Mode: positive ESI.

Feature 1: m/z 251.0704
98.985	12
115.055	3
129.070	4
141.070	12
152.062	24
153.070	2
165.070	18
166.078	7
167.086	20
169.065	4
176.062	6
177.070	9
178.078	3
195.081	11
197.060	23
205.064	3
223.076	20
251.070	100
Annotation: The ion is C16H11O3+. Confidence 1.00. Energy setting: 27.5.

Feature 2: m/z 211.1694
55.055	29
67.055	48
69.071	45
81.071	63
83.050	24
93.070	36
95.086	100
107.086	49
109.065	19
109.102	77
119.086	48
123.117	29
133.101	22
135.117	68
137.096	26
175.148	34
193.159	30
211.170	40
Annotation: The ion is C13H23O2+. Confidence 1.00. Energy setting: 27.5.

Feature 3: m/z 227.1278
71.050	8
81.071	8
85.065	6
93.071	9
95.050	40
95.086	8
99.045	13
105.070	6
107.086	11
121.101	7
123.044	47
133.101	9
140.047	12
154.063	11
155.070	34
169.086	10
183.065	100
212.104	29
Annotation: Ion C12H19O4+, likely [M+H]+ of C12H18O4; structure open. Confidence 0.92. Energy setting: 27.5.

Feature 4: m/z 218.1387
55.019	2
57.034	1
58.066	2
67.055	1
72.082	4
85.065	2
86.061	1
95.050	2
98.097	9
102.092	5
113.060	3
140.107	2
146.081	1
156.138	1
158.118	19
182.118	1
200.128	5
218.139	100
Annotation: The ion is C10H20NO4+. Confidence 1.00. Energy setting: 27.5.

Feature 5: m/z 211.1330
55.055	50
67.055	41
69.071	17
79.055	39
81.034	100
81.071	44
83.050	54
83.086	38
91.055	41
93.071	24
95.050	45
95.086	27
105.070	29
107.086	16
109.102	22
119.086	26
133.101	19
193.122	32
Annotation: The ion is C12H19O3+. Confidence 1.00. Energy setting: 27.5.
Ranked candidates for C12H18O3 [M+H]+: 47% 2-furan-octanoic acid, O=C(O)CCCCCCCc1ccco1; 53% other

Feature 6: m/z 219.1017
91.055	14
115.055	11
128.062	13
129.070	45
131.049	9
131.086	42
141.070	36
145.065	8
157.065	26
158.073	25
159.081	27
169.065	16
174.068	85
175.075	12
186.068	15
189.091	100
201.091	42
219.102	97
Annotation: The ion is C13H15O3+. Confidence 1.00. Energy setting: 27.5.

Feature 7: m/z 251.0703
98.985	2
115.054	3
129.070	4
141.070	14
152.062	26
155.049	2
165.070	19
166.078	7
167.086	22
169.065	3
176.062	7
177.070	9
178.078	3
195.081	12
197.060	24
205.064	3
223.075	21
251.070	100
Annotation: The ion is C16H11O3+. Confidence 1.00. Energy setting: 27.5.

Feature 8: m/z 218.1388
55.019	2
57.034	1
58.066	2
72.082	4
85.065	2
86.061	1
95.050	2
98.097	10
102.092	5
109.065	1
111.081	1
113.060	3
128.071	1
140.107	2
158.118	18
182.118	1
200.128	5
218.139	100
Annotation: The ion is C10H20NO4+. Confidence 1.00. Energy setting: 27.5.

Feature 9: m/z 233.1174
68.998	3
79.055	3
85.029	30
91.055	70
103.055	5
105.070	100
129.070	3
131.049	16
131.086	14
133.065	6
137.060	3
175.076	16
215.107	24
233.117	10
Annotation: Ion C14H17O3+, likely [M+H]+ of C14H16O3; structure open. Confidence 0.96. Energy setting: 27.5.

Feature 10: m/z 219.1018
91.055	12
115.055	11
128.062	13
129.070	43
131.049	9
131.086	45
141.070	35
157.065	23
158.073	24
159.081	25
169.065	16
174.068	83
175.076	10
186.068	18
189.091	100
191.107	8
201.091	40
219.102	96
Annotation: The ion is C13H15O3+. Confidence 1.00. Energy setting: 27.5.

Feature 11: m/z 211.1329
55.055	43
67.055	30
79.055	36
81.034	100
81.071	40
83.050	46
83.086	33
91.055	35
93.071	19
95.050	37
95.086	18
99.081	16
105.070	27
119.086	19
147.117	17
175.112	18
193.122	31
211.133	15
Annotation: The ion is C12H19O3+. Confidence 1.00. Energy setting: 27.5.
Ranked candidates for C12H18O3 [M+H]+: 47% 2-furan-octanoic acid, O=C(O)CCCCCCCc1ccco1; 53% other

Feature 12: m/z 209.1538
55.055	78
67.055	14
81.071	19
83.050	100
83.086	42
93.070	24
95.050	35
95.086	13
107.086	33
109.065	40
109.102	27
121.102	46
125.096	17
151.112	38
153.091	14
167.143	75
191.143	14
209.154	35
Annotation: The ion is C13H21O2+. Confidence 1.00. Energy setting: 27.5.

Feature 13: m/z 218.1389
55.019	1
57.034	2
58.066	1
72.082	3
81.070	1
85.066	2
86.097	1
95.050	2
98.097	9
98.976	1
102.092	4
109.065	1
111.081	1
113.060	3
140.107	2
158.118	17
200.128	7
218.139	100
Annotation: The ion is C10H20NO4+. Confidence 1.00. Energy setting: 27.5.

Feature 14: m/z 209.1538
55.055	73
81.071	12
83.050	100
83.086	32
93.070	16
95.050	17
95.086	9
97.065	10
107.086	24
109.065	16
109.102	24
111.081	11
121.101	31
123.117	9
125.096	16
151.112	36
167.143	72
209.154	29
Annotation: The ion is C13H21O2+. Confidence 1.00. Energy setting: 27.5.

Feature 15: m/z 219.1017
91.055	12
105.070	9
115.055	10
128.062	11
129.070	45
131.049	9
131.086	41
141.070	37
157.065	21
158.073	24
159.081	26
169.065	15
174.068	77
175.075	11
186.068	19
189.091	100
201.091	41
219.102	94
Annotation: The ion is C13H15O3+. Confidence 1.00. Energy setting: 27.5.

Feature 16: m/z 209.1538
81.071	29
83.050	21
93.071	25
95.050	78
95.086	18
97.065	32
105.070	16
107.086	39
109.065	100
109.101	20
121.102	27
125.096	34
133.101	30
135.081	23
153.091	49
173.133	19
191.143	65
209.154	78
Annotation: The ion is C13H21O2+. Confidence 1.00. Energy setting: 27.5.

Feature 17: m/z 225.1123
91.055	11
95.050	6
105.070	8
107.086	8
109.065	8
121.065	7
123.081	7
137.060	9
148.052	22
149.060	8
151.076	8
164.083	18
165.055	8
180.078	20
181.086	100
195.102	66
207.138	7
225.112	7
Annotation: The ion is C12H17O4+. Confidence 1.00. Energy setting: 27.5.

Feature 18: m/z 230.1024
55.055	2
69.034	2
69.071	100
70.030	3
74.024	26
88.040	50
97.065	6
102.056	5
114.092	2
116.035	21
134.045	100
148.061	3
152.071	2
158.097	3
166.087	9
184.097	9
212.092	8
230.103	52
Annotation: Ion C10H16NO5+, likely [M+H]+ of C10H15NO5; structure open. Confidence 0.92. Energy setting: 27.5.
Ranked candidates for C10H15NO5 [M+H]+: 12% 2-(cyclopentanecarbonylamino)butanedioic acid, O=C(O)CC(NC(=O)C1CCCC1)C(=O)O; 11% CCCC=CC(=O)NC(CC(=O)O)C(=O)O (in silico); 77% other

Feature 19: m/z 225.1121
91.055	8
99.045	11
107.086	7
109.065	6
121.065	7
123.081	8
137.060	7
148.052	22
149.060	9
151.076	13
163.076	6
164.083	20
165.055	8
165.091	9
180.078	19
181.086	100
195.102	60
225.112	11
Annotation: The ion is C12H17O4+. Confidence 1.00. Energy setting: 27.5.

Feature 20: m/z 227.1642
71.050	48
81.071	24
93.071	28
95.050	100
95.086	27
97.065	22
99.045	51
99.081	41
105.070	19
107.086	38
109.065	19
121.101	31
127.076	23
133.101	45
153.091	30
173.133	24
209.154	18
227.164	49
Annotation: Ion C13H23O3+, likely [M+H]+ of C13H22O3; structure open. Confidence 0.93. Energy setting: 27.5.

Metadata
Species named by the depositors: Amorpha fruticosa
Acquired on: Q Exactive
Dataset: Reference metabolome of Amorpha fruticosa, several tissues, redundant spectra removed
